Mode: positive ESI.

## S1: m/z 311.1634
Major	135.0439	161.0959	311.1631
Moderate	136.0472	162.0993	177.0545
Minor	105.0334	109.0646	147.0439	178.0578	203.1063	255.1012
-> C20H22O3, seen as [M+H]+. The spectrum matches Avobenzone, COc1ccc(C(=O)CC(=O)c2ccc(C(C)(C)C)cc2)cc1 (MSI level 2). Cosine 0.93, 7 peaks. RT = 432 s.
Peaks: m/z 311.1631 C20H23O3+ (precursor) | m/z 255.1012 C16H15O3+ (piece *c1ccc(C(=O)CC(=O)c2ccc(OC)cc2)cc1) | m/z 203.1063 C13H15O2+ (piece *C(=O)CC(=O)c1ccc(C(C)(C)C)cc1) | m/z 177.0545 C10H9O3+ (piece *C(=O)CC(=O)c1ccc(OC)cc1) | m/z 161.0959 C11H13O+ (piece *C(=O)c1ccc(C(C)(C)C)cc1) | m/z 147.0439 C9H7O2+ | m/z 135.0439 C8H7O2+ methylenedioxybenzyl or methoxybenzoyl | m/z 105.0334 C7H5O+ benzoyl

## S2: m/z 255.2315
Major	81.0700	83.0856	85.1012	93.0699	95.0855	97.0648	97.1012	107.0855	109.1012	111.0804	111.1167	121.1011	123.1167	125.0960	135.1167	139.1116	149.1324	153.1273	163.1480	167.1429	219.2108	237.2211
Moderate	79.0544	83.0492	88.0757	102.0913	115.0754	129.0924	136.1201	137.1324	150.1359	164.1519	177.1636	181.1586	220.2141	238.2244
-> The ion is C16H31O2+. Likely class: Fatty Acyls. Confidence 1.00. RT = 432 s.
Peaks: m/z 237.2211 C16H29O+ loss of H2O | m/z 219.2108 C16H27+ loss of 2 H2O | m/z 181.1586 C12H21O+ loss of C4H10O | m/z 177.1636 C13H21+ loss of C3H10O2 | m/z 167.1429 C11H19O+ loss of C5H12O | m/z 153.1273 C10H17O+ | m/z 139.1116 C9H15O+ | m/z 137.1324 C10H17+ | m/z 135.1167 C10H15+ | m/z 125.0960 C8H13O+ | m/z 123.1167 C9H15+ | m/z 121.1011 C9H13+ | m/z 115.0754 C6H11O2+ | m/z 111.1167 C8H15+ | m/z 111.0804 C7H11O+ | m/z 109.1012 C8H13+ | m/z 107.0855 C8H11+ | m/z 97.1012 C7H13+ | m/z 97.0648 C6H9O+ | m/z 95.0855 C7H11+ | m/z 93.0699 C7H9+ | m/z 85.1012 C6H13+ | m/z 83.0856 C6H11+ | m/z 83.0492 C5H7O+ | m/z 81.0700 C6H9+ | m/z 79.0544 C6H7+

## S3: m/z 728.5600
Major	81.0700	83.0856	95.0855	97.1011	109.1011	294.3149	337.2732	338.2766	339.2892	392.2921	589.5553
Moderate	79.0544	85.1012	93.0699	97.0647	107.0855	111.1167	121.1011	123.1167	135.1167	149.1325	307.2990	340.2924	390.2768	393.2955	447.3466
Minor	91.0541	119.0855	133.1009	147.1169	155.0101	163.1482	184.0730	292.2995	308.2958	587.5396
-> Likely formula C41H78NO7P ([M+H]+, ion C41H79NO7P+). Likely class: Glycerophospholipids. Confidence 0.91. RT = 432 s.
Peaks: m/z 589.5553 C39H73O3+ | m/z 447.3466 C28H47O4+ | m/z 339.2892 C21H39O3+ | m/z 337.2732 C21H37O3+ | m/z 307.2990 C21H39O+ | m/z 294.3149 C20H40N+ | m/z 184.0730 C5H15NO4P+ | m/z 163.1482 C12H19+ | m/z 149.1325 C11H17+ | m/z 135.1167 C10H15+ | m/z 133.1009 C10H13+ | m/z 123.1167 C9H15+ | m/z 121.1011 C9H13+ | m/z 119.0855 C9H11+ | m/z 111.1167 C8H15+ | m/z 109.1011 C8H13+ | m/z 107.0855 C8H11+ | m/z 97.1011 C7H13+ | m/z 97.0647 C6H9O+ | m/z 95.0855 C7H11+ | m/z 93.0699 C7H9+ | m/z 85.1012 C6H13+ | m/z 83.0856 C6H11+ | m/z 81.0700 C6H9+ | m/z 79.0544 C6H7+

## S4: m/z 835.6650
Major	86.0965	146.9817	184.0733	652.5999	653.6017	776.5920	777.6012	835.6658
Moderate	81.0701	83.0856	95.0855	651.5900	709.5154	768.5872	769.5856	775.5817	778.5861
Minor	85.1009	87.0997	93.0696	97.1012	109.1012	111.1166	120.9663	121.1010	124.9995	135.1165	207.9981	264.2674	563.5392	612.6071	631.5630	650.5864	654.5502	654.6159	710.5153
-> Likely formula C47H93N2O6P ([M+Na]+, ion C47H93N2NaO6P+). Likely class: Sphingolipids. Confidence 0.94. RT = 433 s.
Peaks: m/z 835.6658 C47H93N2NaO6P+ (precursor) | m/z 776.5920 C44H84NNaO6P+ loss of C3H9N | m/z 207.9981 C3H8NNaO6P+ | m/z 146.9817 C2H5NaO4P+ | m/z 97.1012 C7H13+ | m/z 95.0855 C7H11+ | m/z 86.0965 C5H12N+ | m/z 83.0856 C6H11+ | m/z 81.0701 C6H9+

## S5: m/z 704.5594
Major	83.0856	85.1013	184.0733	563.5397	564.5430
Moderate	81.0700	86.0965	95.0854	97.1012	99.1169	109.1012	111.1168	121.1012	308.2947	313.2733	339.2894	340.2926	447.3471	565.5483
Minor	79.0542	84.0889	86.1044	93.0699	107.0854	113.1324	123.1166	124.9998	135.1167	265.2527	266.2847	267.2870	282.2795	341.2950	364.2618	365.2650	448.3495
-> The ion is C39H79NO7P+. Likely class: Glycerophospholipids. Confidence 0.99. RT = 434 s.
Peaks: m/z 563.5397 C37H71O3+ | m/z 339.2894 C21H39O3+ | m/z 313.2733 C19H37O3+ | m/z 308.2947 C20H38NO+ | m/z 282.2795 C18H36NO+ | m/z 184.0733 C5H15NO4P+ | m/z 135.1167 C10H15+ | m/z 121.1012 C9H13+ | m/z 111.1168 C8H15+ | m/z 109.1012 C8H13+ | m/z 99.1169 C7H15+ | m/z 97.1012 C7H13+ | m/z 95.0854 C7H11+ | m/z 86.0965 C5H12N+ | m/z 85.1013 C6H13+ | m/z 83.0856 C6H11+ | m/z 81.0700 C6H9+

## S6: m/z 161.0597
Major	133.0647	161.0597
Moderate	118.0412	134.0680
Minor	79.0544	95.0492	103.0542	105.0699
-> The ion is C10H9O2+. Possibly formed in the source. Confidence 0.99. RT = 435 s.
Peaks: m/z 161.0597 C10H9O2+ (precursor) | m/z 133.0647 C9H9O+ loss of CO | m/z 105.0699 C8H9+ loss of C2O2 | m/z 103.0542 C8H7+ loss of C2H2O2 | m/z 79.0544 C6H7+ loss of C4H2O2

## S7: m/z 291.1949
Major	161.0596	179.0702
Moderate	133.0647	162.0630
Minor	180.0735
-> Level 2: Octinoxate | C18H26O3 | [M+H]+ | CCCCC(CC)COC(=O)C=Cc1ccc(OC)cc1. Class: Phenylpropanoids and polyketides / Cinnamic acids and derivatives. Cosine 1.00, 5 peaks. RT = 435 s.
Peaks: m/z 179.0702 C10H11O3+ (piece *OC(=O)C=Cc1ccc(OC)cc1) | m/z 161.0596 C10H9O2+ (piece *C(=O)C=Cc1ccc(OC)cc1) | m/z 133.0647 C9H9O+ (piece *C=Cc1ccc(OC)cc1)

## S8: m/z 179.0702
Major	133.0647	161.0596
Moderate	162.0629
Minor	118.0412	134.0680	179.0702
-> The ion is C10H11O3+. Likely class: Cinnamic acids and derivatives. Possibly formed in the source. Confidence 1.00. RT = 435 s.
Peaks: m/z 179.0702 C10H11O3+ (precursor) | m/z 161.0596 C10H9O2+ loss of H2O | m/z 133.0647 C9H9O+ loss of CH2O2

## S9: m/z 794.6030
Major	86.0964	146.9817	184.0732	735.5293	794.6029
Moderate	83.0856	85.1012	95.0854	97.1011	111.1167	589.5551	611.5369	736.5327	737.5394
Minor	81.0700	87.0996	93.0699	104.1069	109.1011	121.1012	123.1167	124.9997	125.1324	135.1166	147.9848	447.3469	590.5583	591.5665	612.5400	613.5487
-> The ion is C44H86NNaO7P+. Likely class: Glycerophospholipids. Confidence 0.93. RT = 436 s.
Peaks: m/z 794.6029 C44H86NNaO7P+ (precursor) | m/z 735.5293 C41H77NaO7P+ loss of C3H9N | m/z 146.9817 C2H5NaO4P+ | m/z 111.1167 C8H15+ | m/z 97.1011 C7H13+ | m/z 95.0854 C7H11+ | m/z 86.0964 C5H12N+ | m/z 85.1012 C6H13+ | m/z 83.0856 C6H11+ | m/z 81.0700 C6H9+

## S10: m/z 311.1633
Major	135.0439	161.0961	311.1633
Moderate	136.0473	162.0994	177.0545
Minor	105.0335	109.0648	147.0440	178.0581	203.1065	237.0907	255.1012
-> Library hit: Avobenzone; C20H22O3; [M+H]+; COc1ccc(C(=O)CC(=O)c2ccc(C(C)(C)C)cc2)cc1. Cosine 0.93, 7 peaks. RT = 438 s.
Peaks: m/z 311.1633 C20H23O3+ (precursor) | m/z 255.1012 C16H15O3+ (piece *c1ccc(C(=O)CC(=O)c2ccc(OC)cc2)cc1) | m/z 237.0907 C16H13O2+ loss of C4H10O | m/z 203.1065 C13H15O2+ (piece *C(=O)CC(=O)c1ccc(C(C)(C)C)cc1) | m/z 177.0545 C10H9O3+ (piece *C(=O)CC(=O)c1ccc(OC)cc1) | m/z 161.0961 C11H13O+ (piece *C(=O)c1ccc(C(C)(C)C)cc1) | m/z 147.0440 C9H7O2+ | m/z 135.0439 C8H7O2+ methylenedioxybenzyl or methoxybenzoyl | m/z 105.0335 C7H5O+ benzoyl

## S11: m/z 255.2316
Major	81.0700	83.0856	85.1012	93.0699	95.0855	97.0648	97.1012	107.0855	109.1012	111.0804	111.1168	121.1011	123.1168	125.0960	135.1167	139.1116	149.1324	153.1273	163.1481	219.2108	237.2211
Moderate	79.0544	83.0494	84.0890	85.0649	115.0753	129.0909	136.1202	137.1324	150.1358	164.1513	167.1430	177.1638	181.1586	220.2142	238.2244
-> The ion is C16H31O2+. Likely class: Fatty Acyls. Confidence 1.00. RT = 438 s.
Peaks: m/z 237.2211 C16H29O+ loss of H2O | m/z 219.2108 C16H27+ loss of 2 H2O | m/z 181.1586 C12H21O+ loss of C4H10O | m/z 177.1638 C13H21+ loss of C3H10O2 | m/z 167.1430 C11H19O+ loss of C5H12O | m/z 153.1273 C10H17O+ | m/z 139.1116 C9H15O+ | m/z 137.1324 C10H17+ | m/z 135.1167 C10H15+ | m/z 129.0909 C7H13O2+ | m/z 125.0960 C8H13O+ | m/z 123.1168 C9H15+ | m/z 121.1011 C9H13+ | m/z 115.0753 C6H11O2+ | m/z 111.1168 C8H15+ | m/z 111.0804 C7H11O+ | m/z 109.1012 C8H13+ | m/z 107.0855 C8H11+ | m/z 97.1012 C7H13+ | m/z 97.0648 C6H9O+ | m/z 95.0855 C7H11+ | m/z 93.0699 C7H9+ | m/z 85.1012 C6H13+ | m/z 85.0649 C5H9O+ | m/z 83.0856 C6H11+ | m/z 83.0494 C5H7O+ | m/z 81.0700 C6H9+ | m/z 79.0544 C6H7+

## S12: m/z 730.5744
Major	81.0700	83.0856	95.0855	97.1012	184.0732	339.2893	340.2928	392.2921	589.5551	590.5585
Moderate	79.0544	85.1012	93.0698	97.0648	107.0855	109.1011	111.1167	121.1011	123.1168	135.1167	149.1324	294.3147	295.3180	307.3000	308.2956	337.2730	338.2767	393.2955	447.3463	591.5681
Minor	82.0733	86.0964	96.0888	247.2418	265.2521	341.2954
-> The ion is C41H81NO7P+. Confidence 0.99. RT = 438 s.
Peaks: m/z 591.5681 C39H75O3+ | m/z 589.5551 C39H73O3+ | m/z 392.2921 C20H43NO4P+ | m/z 339.2893 C21H39O3+ | m/z 337.2730 C21H37O3+ | m/z 308.2956 C20H38NO+ | m/z 307.3000 C21H39O+ | m/z 294.3147 C20H40N+ | m/z 184.0732 C5H15NO4P+ | m/z 149.1324 C11H17+ | m/z 135.1167 C10H15+ | m/z 123.1168 C9H15+ | m/z 121.1011 C9H13+ | m/z 111.1167 C8H15+ | m/z 109.1011 C8H13+ | m/z 107.0855 C8H11+ | m/z 97.1012 C7H13+ | m/z 97.0648 C6H9O+ | m/z 95.0855 C7H11+ | m/z 93.0698 C7H9+ | m/z 86.0964 C5H12N+ | m/z 85.1012 C6H13+ | m/z 83.0856 C6H11+ | m/z 81.0700 C6H9+ | m/z 79.0544 C6H7+

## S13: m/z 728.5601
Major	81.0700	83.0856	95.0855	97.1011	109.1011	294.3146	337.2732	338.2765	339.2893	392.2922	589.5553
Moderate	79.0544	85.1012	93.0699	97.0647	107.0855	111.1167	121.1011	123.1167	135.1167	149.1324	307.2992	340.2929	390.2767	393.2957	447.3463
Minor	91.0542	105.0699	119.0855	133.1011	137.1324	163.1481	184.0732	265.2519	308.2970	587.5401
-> Likely formula C41H78NO7P ([M+H]+, ion C41H79NO7P+). Likely class: Glycerophospholipids. Confidence 0.93. RT = 439 s.
Peaks: m/z 589.5553 C39H73O3+ | m/z 587.5401 C39H71O3+ | m/z 447.3463 C28H47O4+ | m/z 339.2893 C21H39O3+ | m/z 337.2732 C21H37O3+ | m/z 307.2992 C21H39O+ | m/z 294.3146 C20H40N+ | m/z 163.1481 C12H19+ | m/z 149.1324 C11H17+ | m/z 135.1167 C10H15+ | m/z 133.1011 C10H13+ | m/z 123.1167 C9H15+ | m/z 121.1011 C9H13+ | m/z 111.1167 C8H15+ | m/z 109.1011 C8H13+ | m/z 107.0855 C8H11+ | m/z 97.1011 C7H13+ | m/z 97.0647 C6H9O+ | m/z 95.0855 C7H11+ | m/z 93.0699 C7H9+ | m/z 85.1012 C6H13+ | m/z 83.0856 C6H11+ | m/z 81.0700 C6H9+ | m/z 79.0544 C6H7+

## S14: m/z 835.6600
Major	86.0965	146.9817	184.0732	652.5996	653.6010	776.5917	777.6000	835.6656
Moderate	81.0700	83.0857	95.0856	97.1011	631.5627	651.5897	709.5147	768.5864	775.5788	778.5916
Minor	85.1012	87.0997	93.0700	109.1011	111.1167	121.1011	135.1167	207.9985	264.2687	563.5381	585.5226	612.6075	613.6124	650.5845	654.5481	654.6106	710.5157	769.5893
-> Likely formula C47H93N2O6P ([M+Na]+, ion C47H93N2NaO6P+). Likely class: Sphingolipids. Confidence 0.95. RT = 439 s.
Peaks: m/z 835.6656 C47H93N2NaO6P+ (precursor) | m/z 776.5917 C44H84NNaO6P+ loss of C3H9N | m/z 146.9817 C2H5NaO4P+ | m/z 97.1011 C7H13+ | m/z 95.0856 C7H11+ | m/z 86.0965 C5H12N+ | m/z 83.0857 C6H11+ | m/z 81.0700 C6H9+

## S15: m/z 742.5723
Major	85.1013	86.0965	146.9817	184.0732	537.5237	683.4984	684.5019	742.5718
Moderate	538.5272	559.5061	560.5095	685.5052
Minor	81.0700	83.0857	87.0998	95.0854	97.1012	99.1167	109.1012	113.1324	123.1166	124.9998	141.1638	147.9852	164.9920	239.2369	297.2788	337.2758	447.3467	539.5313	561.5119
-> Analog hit: PC 34:0 | [M+Na]+ | delta -42.0106 | -C2H2O. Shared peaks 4, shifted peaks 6. Likely C40H82NO7P, observed as [M+Na]+. Treat the relationship as a lead only. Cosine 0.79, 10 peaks. RT = 441 s.
Peaks: m/z 742.5718 C40H82NNaO7P+ (precursor) | m/z 683.4984 C37H73NaO7P+ loss of C3H9N | m/z 537.5237 C35H69O3+ | m/z 146.9817 C2H5NaO4P+ | m/z 95.0854 C7H11+ | m/z 86.0965 C5H12N+ | m/z 81.0700 C6H9+

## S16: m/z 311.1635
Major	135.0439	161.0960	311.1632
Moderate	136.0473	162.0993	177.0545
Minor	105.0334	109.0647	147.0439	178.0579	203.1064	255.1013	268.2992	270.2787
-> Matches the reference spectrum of Avobenzone. Formula C20H22O3, ion [M+H]+, structure CC(C)(C)c1ccc(C(=O)CC(=O)c2ccc(OC)cc2)cc1. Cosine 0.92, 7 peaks. RT = 444 s.
Peaks: m/z 311.1632 C20H23O3+ (precursor) | m/z 255.1013 C16H15O3+ (piece *c1ccc(C(=O)CC(=O)c2ccc(OC)cc2)cc1) | m/z 203.1064 C13H15O2+ (piece *C(=O)CC(=O)c1ccc(C(C)(C)C)cc1) | m/z 177.0545 C10H9O3+ (piece *C(=O)CC(=O)c1ccc(OC)cc1) | m/z 161.0960 C11H13O+ (piece *C(=O)c1ccc(C(C)(C)C)cc1) | m/z 147.0439 C9H7O2+ | m/z 135.0439 C8H7O2+ methylenedioxybenzyl or methoxybenzoyl | m/z 105.0334 C7H5O+ benzoyl

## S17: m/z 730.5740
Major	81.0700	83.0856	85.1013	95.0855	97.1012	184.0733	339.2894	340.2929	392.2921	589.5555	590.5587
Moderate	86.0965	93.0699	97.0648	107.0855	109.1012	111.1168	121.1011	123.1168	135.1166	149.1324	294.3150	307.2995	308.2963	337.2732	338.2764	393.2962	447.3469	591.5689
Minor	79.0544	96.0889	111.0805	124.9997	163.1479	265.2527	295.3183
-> The ion is C41H81NO7P+. Likely class: Glycerophospholipids. Confidence 0.99. RT = 444 s.
Peaks: m/z 591.5689 C39H75O3+ | m/z 589.5555 C39H73O3+ | m/z 339.2894 C21H39O3+ | m/z 337.2732 C21H37O3+ | m/z 308.2963 C20H38NO+ | m/z 307.2995 C21H39O+ | m/z 294.3150 C20H40N+ | m/z 184.0733 C5H15NO4P+ | m/z 149.1324 C11H17+ | m/z 135.1166 C10H15+ | m/z 123.1168 C9H15+ | m/z 121.1011 C9H13+ | m/z 111.1168 C8H15+ | m/z 109.1012 C8H13+ | m/z 107.0855 C8H11+ | m/z 97.1012 C7H13+ | m/z 97.0648 C6H9O+ | m/z 95.0855 C7H11+ | m/z 93.0699 C7H9+ | m/z 86.0965 C5H12N+ | m/z 85.1013 C6H13+ | m/z 83.0856 C6H11+ | m/z 81.0700 C6H9+ | m/z 79.0544 C6H7+

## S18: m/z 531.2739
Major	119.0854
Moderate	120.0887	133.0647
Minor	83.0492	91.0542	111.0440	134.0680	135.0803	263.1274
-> No annotation. RT = 445 s

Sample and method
Organisms in the study include: Homo sapiens, Propionibacterium acnes
MS platform: Q Exactive
Preparation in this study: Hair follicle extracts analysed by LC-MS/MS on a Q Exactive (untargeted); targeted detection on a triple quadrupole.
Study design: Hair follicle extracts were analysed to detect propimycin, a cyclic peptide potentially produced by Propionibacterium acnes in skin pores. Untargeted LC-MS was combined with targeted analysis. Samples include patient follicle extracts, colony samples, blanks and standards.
Data set: hair follicles propimycin detection
Tags: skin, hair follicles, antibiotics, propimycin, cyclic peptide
